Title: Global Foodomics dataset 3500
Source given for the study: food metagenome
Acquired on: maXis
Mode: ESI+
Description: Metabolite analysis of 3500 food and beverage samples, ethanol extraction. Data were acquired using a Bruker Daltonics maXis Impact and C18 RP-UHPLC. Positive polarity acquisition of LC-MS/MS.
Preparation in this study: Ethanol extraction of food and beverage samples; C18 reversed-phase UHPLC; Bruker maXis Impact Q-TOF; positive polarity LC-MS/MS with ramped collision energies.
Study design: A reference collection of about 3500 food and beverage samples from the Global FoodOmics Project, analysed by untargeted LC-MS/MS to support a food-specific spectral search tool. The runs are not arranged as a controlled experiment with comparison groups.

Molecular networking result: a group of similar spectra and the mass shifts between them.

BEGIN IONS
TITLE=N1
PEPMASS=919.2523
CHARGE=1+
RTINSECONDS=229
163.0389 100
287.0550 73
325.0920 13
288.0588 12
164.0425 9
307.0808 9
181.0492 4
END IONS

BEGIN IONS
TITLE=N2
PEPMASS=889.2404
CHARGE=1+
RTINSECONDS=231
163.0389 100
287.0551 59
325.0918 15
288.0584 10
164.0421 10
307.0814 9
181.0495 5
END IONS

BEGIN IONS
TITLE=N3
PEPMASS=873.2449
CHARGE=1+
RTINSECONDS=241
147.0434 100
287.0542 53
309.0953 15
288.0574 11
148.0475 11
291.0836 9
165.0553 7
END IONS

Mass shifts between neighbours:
N2 - N3: 15.9955 (+O)
N1 - N2: 30.0119 (+CH2O)

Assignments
N3: Peaks explained: 287.0542 C15H11O6+, 165.0553 C9H9O3+, 147.0434 C9H7O2+. [M+H]+ of C41H44O21: camellikaempferoside A, CC1OC(OCC2OC(Oc3c(-c4ccc(O)cc4)oc4cc(O)cc(O)c4c3=O)C(OC(=O)C=Cc3ccc(O)cc3)C(OC3OCC(O)C(O)C3O)C2O)C(O)C(O)C1O, or an isomer much like it. Class: Flavonoids. (p = 0.97)
N2: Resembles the [M+H]+ spectrum of camellikaempferoside A (CC1OC(OCC2OC(Oc3c(-c4ccc(O)cc4)oc4cc(O)cc(O)c4c3=O)C(OC(=O)C=Cc3ccc(O)cc3)C(OC3OCC(O)C(O)C3O)C2O)C(O)C(O)C1O, m/z 873.2448); the precursor differs by +O. (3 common, 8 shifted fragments) Formula C41H44O22, [M+H]+. Most simply an extra oxygen (hydroxylated or oxidized form), position undetermined. The formula is firmer than the structure.
N1: Composition C42H47O23+; not identified further. Class: Flavonoids.
